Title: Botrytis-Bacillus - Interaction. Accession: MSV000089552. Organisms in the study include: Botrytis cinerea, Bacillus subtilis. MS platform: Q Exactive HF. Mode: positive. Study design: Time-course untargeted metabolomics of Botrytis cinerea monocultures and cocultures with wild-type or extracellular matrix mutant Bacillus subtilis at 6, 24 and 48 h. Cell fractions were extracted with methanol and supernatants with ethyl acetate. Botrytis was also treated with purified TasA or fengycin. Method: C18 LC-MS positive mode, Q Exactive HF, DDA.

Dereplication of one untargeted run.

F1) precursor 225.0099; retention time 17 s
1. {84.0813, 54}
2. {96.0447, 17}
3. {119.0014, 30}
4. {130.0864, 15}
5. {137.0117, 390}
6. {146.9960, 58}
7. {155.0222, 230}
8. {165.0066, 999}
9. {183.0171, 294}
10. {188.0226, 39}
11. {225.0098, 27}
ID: Tentative composition C7H10KN2O2S+.
Peak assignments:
- 84.0813 C5H10N+
- 137.0117 C4H6KN2O+ (C3H4OS lost)
- 146.9960 C5H4KN2O+ (C2H6OS lost)
- 155.0222 C4H8KN2O2+ (C3H2S lost)
- 165.0066 C5H6KN2O2+ (C2H4S lost)
- 225.0098 C7H10KN2O2S+ precursor

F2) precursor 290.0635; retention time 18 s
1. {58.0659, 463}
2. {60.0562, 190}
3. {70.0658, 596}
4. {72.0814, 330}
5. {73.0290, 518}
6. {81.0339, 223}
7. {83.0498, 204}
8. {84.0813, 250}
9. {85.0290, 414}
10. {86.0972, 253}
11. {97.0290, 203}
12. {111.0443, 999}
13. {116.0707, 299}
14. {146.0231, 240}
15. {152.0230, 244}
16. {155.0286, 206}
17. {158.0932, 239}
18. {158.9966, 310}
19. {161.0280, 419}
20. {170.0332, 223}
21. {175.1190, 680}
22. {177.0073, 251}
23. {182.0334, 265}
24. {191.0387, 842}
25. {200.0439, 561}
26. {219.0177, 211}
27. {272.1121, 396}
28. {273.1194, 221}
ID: Likely formula C9H17NO7 ([M+K]+, ion C9H17KNO7+). This ion alone may not settle the call.
Peak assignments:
- 58.0659 C3H8N+
- 70.0658 C4H8N+
- 72.0814 C4H10N+
- 73.0290 C3H5O2+
- 81.0339 C5H5O+
- 83.0498 C5H7O+
- 84.0813 C5H10N+
- 85.0290 C4H5O2+
- 86.0972 C5H12N+
- 97.0290 C5H5O2+
- 111.0443 C6H7O2+
- 116.0707 C5H10NO2+

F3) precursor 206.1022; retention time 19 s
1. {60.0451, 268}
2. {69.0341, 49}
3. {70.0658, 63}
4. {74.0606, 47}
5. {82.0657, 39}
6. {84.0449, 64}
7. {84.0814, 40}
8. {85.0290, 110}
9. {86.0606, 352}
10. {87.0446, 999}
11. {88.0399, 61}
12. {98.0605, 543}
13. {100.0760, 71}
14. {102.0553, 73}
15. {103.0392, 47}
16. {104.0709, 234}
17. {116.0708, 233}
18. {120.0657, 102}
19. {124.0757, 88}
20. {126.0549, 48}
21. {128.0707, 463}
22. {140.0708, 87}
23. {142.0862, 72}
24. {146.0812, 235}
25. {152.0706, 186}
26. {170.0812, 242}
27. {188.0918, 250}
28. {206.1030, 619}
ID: Likely formula C8H15NO5 ([M+H]+, ion C8H16NO5+). Class: Carboxylic acids and derivatives.
Peak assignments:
- 60.0451 C2H6NO+
- 69.0341 C4H5O+
- 70.0658 C4H8N+
- 74.0606 C3H8NO+
- 84.0449 C4H6NO+
- 85.0290 C4H5O2+
- 86.0606 C4H8NO+
- 87.0446 C4H7O2+
- 88.0399 C3H6NO2+
- 98.0605 C5H8NO+
- 100.0760 C5H10NO+
- 102.0553 C4H8NO2+
- 103.0392 C4H7O3+
- 104.0709 C4H10NO2+
- 116.0708 C5H10NO2+ (C3H6O3 lost)
- 120.0657 C4H10NO3+ (C4H6O2 lost)
- 124.0757 C7H10NO+ (CH6O4 lost)
- 126.0549 C6H8NO2+ (C2H8O3 lost)
- 128.0707 C6H10NO2+ (C2H6O3 lost)
- 140.0708 C7H10NO2+ (CH6O3 lost)
- 142.0862 C7H12NO2+ (CH2O2 + H2O lost)
- 146.0812 C6H12NO3+ (C2H4O2 lost)
- 152.0706 C8H10NO2+ (3 H2O lost)
- 170.0812 C8H12NO3+ (2 H2O lost)
- 188.0918 C8H14NO4+ (H2O lost)
- 206.1030 C8H16NO5+ precursor

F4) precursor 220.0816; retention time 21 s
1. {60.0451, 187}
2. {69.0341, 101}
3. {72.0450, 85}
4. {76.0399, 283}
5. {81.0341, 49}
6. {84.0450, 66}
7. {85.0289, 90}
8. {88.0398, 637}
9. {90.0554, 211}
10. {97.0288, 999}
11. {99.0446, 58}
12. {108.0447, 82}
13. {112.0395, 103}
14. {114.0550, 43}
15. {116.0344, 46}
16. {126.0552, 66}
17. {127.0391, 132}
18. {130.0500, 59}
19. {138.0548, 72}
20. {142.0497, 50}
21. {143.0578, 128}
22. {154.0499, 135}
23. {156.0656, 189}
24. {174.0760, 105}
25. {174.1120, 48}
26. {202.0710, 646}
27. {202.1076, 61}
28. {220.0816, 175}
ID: The ion is C8H14NO6+.
Peak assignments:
- 60.0451 C2H6NO+
- 69.0341 C4H5O+
- 72.0450 C3H6NO+
- 76.0399 C2H6NO2+
- 81.0341 C5H5O+
- 84.0450 C4H6NO+
- 85.0289 C4H5O2+
- 88.0398 C3H6NO2+
- 90.0554 C3H8NO2+
- 97.0288 C5H5O2+
- 99.0446 C5H7O2+
- 108.0447 C6H6NO+
- 112.0395 C5H6NO2+
- 114.0550 C5H8NO2+
- 116.0344 C4H6NO3+
- 126.0552 C6H8NO2+ (C2H6O4 lost)
- 127.0391 C6H7O3+ (C2H7NO3 lost)
- 130.0500 C5H8NO3+ (C3H6O3 lost)
- 138.0548 C7H8NO2+ (CH6O4 lost)
- 142.0497 C6H8NO3+ (C2H6O3 lost)
- 154.0499 C7H8NO3+ (CH6O3 lost)
- 156.0656 C7H10NO3+ (CH2O2 + H2O lost)
- 174.0760 C7H12NO4+ (CH2O2 lost)
- 202.0710 C8H12NO5+ (H2O lost)
- 220.0816 C8H14NO6+ precursor

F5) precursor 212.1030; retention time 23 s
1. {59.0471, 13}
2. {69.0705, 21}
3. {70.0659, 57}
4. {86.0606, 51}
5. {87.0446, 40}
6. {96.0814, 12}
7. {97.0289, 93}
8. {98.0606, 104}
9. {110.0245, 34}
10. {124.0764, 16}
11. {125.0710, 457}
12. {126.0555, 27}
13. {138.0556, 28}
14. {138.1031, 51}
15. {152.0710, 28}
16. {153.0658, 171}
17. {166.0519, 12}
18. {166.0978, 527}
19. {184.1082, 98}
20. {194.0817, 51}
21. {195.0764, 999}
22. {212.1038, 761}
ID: Likely formula C9H13N3O3 ([M+H]+, ion C9H14N3O3+). Class: Carboxylic acids and derivatives.
Peak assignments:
- 70.0659 C4H8N+
- 86.0606 C4H8NO+
- 87.0446 C4H7O2+
- 97.0289 C5H5O2+
- 98.0606 C5H8NO+
- 125.0710 C6H9N2O+ (C3H5NO2 lost)
- 138.1031 C7H12N3+ (C2H2O3 lost)
- 153.0658 C7H9N2O2+ (C2H5NO lost)
- 166.0978 C8H12N3O+ (CH2O2 lost)
- 184.1082 C8H14N3O2+ (CO lost)
- 195.0764 C9H11N2O3+ (NH3 lost)
- 212.1038 C9H14N3O3+ precursor

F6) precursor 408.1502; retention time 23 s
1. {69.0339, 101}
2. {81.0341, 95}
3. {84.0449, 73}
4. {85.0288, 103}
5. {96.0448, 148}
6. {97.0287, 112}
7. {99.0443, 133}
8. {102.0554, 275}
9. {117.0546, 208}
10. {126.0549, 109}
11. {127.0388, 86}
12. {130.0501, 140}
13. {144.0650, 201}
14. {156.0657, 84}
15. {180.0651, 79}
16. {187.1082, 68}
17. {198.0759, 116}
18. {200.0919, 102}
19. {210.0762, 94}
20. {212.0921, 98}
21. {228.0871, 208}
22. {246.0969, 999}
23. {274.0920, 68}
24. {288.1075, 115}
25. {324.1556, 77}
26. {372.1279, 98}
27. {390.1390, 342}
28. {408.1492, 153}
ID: Tentative composition C16H26NO11+.
Peak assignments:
- 69.0339 C4H5O+
- 81.0341 C5H5O+
- 84.0449 C4H6NO+
- 85.0288 C4H5O2+
- 96.0448 C5H6NO+
- 97.0287 C5H5O2+
- 99.0443 C5H7O2+
- 102.0554 C4H8NO2+
- 117.0546 C5H9O3+
- 126.0549 C6H8NO2+
- 127.0388 C6H7O3+
- 130.0501 C5H8NO3+
- 144.0650 C6H10NO3+
- 156.0657 C7H10NO3+
- 180.0651 C9H10NO3+
- 198.0759 C9H12NO4+
- 200.0919 C9H14NO4+
- 210.0762 C10H12NO4+
- 212.0921 C10H14NO4+
- 228.0871 C10H14NO5+
- 246.0969 C10H16NO6+
- 274.0920 C11H16NO7+
- 288.1075 C12H18NO7+
- 390.1390 C16H24NO10+ (H2O lost)
- 408.1492 C16H26NO11+ precursor

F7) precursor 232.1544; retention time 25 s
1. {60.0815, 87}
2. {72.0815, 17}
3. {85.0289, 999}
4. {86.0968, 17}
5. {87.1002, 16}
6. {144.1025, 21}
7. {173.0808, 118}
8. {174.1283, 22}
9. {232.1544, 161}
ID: Level 3: CAR 4:0 | C11H21NO4 | [M+H]+.
Peak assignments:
- 60.0815 C3H10N+
- 85.0289 C4H5O2+
- 173.0808 C8H13O4+ (C3H9N lost)
- 232.1544 C11H22NO4+ precursor

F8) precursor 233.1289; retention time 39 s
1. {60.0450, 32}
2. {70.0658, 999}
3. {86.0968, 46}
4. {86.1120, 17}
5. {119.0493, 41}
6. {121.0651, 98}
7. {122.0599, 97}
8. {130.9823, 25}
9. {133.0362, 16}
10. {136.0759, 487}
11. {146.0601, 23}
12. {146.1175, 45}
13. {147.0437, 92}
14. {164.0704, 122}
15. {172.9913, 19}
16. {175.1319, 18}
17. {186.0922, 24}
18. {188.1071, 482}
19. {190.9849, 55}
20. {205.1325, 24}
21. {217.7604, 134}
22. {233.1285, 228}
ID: The ion is C13H17N2O2+.
Peak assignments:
- 70.0658 C4H8N+
- 86.0968 C5H12N+
- 119.0493 C8H7O+
- 121.0651 C8H9O+
- 122.0599 C7H8NO+
- 136.0759 C8H10NO+ (C5H7NO lost)
- 147.0437 C9H7O2+ (C4H10N2 lost)
- 164.0704 C9H10NO2+ (C4H7N lost)
- 188.1071 C12H14NO+ (CH3NO lost)
- 233.1285 C13H17N2O2+ precursor

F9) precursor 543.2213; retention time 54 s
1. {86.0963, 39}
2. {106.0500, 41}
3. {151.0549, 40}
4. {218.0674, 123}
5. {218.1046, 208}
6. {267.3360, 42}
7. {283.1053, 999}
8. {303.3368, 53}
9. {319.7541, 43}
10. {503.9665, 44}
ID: The ion is C28H32N4NaO6+. This ion alone may not settle the call.
Peak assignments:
- 106.0500 C3H8NO3+
- 218.0674 C9H11N2NaO3+•
- 218.1046 C12H14N2O2+•
- 283.1053 C14H16N2NaO3+

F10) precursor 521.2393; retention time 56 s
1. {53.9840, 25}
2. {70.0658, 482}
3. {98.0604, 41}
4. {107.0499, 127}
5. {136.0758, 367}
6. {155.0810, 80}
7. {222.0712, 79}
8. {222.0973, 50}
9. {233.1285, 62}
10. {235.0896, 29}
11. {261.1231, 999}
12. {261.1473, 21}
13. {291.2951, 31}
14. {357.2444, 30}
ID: The ion is C28H33N4O6+. Class: Carboxylic acids and derivatives.
Peak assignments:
- 70.0658 C4H8N+
- 98.0604 C5H8NO+
- 107.0499 C7H7O+
- 136.0758 C8H10NO+
- 155.0810 C7H11N2O2+
- 222.0973 C8H16NO6+
- 233.1285 C13H17N2O2+
- 261.1231 C14H17N2O3+

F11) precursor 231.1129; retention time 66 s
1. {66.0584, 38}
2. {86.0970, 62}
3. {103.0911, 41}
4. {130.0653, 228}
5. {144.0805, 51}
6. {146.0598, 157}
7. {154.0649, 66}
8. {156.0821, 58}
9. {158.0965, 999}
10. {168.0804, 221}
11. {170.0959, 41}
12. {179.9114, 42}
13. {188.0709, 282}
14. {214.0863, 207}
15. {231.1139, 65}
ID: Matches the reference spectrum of Tetrahydroharman-3-carboxylic acid. Formula C13H14N2O2, ion [M+H]+, structure CC1NC(C(=O)O)Cc2c1[nH]c1ccccc21. A positional isomer or stereoisomer could give the same spectrum.
Peak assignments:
- 130.0653 C9H8N+ indolylmethyl (quinolinium)
- 144.0805 C10H10N+ (C3H5NO2 lost)
- 146.0598 C9H8NO+ (C4H7NO lost)
- 154.0649 C11H8N+ (C2H7NO2 lost)
- 158.0965 C11H12N+ (C2H3NO2 lost)
- 168.0804 C12H10N+ (CH5NO2 lost)
- 170.0959 C12H12N+ (CH3NO2 lost)
- 188.0709 C11H10NO2+ (C2H5N lost)
- 214.0863 C13H12NO2+ (NH3 lost)
- 231.1139 C13H15N2O2+ precursor

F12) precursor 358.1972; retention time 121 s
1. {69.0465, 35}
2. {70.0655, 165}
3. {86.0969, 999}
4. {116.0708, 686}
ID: Likely formula C16H27N3O6 ([M+H]+, ion C16H28N3O6+).
Chance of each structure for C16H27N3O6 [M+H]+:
- CCC(C)C(NC(=O)C(CO)NC(C)=O)C(=O)N1CCCC1C(=O)O (in silico) 12%
- none of these 88%
Peak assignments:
- 70.0655 C4H8N+
- 86.0969 C5H12N+
- 116.0708 C5H10NO2+

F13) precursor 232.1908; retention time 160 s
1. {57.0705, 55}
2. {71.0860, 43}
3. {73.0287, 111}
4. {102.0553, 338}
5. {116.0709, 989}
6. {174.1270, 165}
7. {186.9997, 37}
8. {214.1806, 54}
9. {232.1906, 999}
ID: Likely formula C12H25NO3 ([M+H]+, ion C12H26NO3+).
Peak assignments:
- 57.0705 C4H9+
- 71.0860 C5H11+
- 73.0287 C3H5O2+
- 102.0553 C4H8NO2+
- 116.0709 C5H10NO2+
- 214.1806 C12H24NO2+ (H2O lost)
- 232.1906 C12H26NO3+ precursor

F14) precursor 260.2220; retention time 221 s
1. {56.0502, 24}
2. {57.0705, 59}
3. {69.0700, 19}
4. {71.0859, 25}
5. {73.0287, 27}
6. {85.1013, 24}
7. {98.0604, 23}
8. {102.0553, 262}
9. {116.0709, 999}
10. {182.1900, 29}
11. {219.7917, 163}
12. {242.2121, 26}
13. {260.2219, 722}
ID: Likely formula C14H29NO3 ([M+H]+, ion C14H30NO3+).
Peak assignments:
- 57.0705 C4H9+
- 102.0553 C4H8NO2+
- 116.0709 C5H10NO2+
- 260.2219 C14H30NO3+ precursor

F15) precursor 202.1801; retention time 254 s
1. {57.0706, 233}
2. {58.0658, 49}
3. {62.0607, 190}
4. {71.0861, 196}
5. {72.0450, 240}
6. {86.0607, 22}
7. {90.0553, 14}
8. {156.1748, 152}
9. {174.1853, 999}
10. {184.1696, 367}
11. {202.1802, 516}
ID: Likely formula C11H23NO2 ([M+H]+, ion C11H24NO2+).
Chance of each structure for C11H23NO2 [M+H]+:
- CCCCCCCCN(C=O)CCO (in silico) 19%
- none of these 81%
Peak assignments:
- 57.0706 C4H9+
- 58.0658 C3H8N+
- 62.0607 C2H8NO+
- 71.0861 C5H11+
- 72.0450 C3H6NO+
- 156.1748 C10H22N+ (CH2O2 lost)
- 174.1853 C10H24NO+ (CO lost)
- 184.1696 C11H22NO+ (H2O lost)
- 202.1802 C11H24NO2+ precursor

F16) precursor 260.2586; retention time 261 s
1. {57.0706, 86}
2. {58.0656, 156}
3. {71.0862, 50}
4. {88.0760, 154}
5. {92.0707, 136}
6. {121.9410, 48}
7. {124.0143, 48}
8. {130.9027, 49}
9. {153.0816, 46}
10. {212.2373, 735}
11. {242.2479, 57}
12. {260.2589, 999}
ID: The ion is C15H34NO2+.
Chance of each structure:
- N-(2-hydroxyethyl)-N-methyldodecan-1-amine oxide, CCCCCCCCCCCC[N+](C)([O-])CCO as [M+H]+ 25%
- dodecyl-bis(hydroxymethyl)-methylazanium, CCCCCCCCCCCC[N+](C)(CO)CO as [M]+ 17%
- none of these 58%
Peak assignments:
- 57.0706 C4H9+
- 58.0656 C3H8N+
- 71.0862 C5H11+
- 88.0760 C4H10NO+
- 92.0707 C3H10NO2+
- 212.2373 C14H30N+ (CH4O2 lost)
- 242.2479 C15H32NO+ (H2O lost)
- 260.2589 C15H34NO2+ precursor

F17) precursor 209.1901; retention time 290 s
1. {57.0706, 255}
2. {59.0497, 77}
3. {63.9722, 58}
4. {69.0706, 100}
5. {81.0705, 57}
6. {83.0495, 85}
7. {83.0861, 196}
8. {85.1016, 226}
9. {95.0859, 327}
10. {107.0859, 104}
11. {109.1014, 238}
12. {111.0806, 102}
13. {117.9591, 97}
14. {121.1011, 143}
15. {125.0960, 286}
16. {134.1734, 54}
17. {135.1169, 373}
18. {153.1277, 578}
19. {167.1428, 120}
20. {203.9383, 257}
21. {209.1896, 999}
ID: The ion is C14H25O+.
Peak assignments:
- 57.0706 C4H9+
- 59.0497 C3H7O+
- 69.0706 C5H9+
- 81.0705 C6H9+
- 83.0495 C5H7O+
- 83.0861 C6H11+
- 85.1016 C6H13+
- 95.0859 C7H11+
- 107.0859 C8H11+
- 109.1014 C8H13+
- 111.0806 C7H11O+ (C7H14 lost)
- 121.1011 C9H13+ (C5H12O lost)
- 125.0960 C8H13O+ (C6H12 lost)
- 135.1169 C10H15+ (C4H10O lost)
- 153.1277 C10H17O+ (C4H8 lost)
- 167.1428 C11H19O+ (C3H6 lost)
- 209.1896 C14H25O+ precursor

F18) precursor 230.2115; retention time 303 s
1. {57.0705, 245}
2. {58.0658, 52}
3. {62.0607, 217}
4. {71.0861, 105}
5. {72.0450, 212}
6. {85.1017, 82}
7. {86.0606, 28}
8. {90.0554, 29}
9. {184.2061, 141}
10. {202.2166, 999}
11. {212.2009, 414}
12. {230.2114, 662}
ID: Likely formula C13H27NO2 ([M+H]+, ion C13H28NO2+).
Peak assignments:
- 57.0705 C4H9+
- 58.0658 C3H8N+
- 62.0607 C2H8NO+
- 71.0861 C5H11+
- 72.0450 C3H6NO+
- 85.1017 C6H13+
- 184.2061 C12H26N+ (CH2O2 lost)
- 202.2166 C12H28NO+ (CO lost)
- 212.2009 C13H26NO+ (H2O lost)
- 230.2114 C13H28NO2+ precursor

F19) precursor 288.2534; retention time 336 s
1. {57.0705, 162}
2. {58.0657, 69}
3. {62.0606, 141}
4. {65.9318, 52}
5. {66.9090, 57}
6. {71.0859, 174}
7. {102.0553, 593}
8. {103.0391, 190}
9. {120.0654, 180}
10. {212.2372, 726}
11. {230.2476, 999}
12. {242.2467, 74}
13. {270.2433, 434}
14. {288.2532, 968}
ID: Likely formula C16H33NO3 ([M+H]+, ion C16H34NO3+).
Peak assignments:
- 57.0705 C4H9+
- 58.0657 C3H8N+
- 62.0606 C2H8NO+
- 71.0859 C5H11+
- 102.0553 C4H8NO2+
- 103.0391 C4H7O3+
- 120.0654 C4H10NO3+
- 212.2372 C14H30N+ (C2H4O3 lost)
- 230.2476 C14H32NO+ (C2H2O2 lost)
- 270.2433 C16H32NO2+ (H2O lost)
- 288.2532 C16H34NO3+ precursor

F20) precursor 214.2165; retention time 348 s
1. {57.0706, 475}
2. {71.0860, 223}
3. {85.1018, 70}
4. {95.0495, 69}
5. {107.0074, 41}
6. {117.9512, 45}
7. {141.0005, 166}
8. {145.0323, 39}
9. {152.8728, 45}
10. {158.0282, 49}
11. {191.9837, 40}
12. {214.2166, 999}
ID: The ion is C13H28NO+.
Peak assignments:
- 57.0706 C4H9+
- 71.0860 C5H11+
- 85.1018 C6H13+
- 214.2166 C13H28NO+ precursor

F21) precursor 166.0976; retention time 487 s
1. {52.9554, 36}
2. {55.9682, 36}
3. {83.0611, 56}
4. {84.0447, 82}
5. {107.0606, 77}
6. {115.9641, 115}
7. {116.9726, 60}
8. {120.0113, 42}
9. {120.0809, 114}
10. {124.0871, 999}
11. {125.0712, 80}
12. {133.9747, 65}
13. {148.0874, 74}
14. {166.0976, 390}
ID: Likely formula C8H11N3O ([M+H]+, ion C8H12N3O+).
Chance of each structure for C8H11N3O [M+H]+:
- N-(4,6-dimethylpyrimidin-2-yl)acetamide, CC(=O)Nc1nc(C)cc(C)n1 5%
- N-(2,5-dimethylpyrimidin-4-yl)acetamide, CC(=O)Nc1nc(C)ncc1C (in silico) 5%
- none of these 90%
Peak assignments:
- 83.0611 C4H7N2+ (C4H5NO lost)
- 84.0447 C4H6NO+ (C4H6N2 lost)
- 107.0606 C6H7N2+ (C2H5NO lost)
- 124.0871 C6H10N3+ (C2H2O lost)
- 125.0712 C6H9N2O+ (C2H3N lost)
- 148.0874 C8H10N3+ (H2O lost)
- 166.0976 C8H12N3O+ precursor
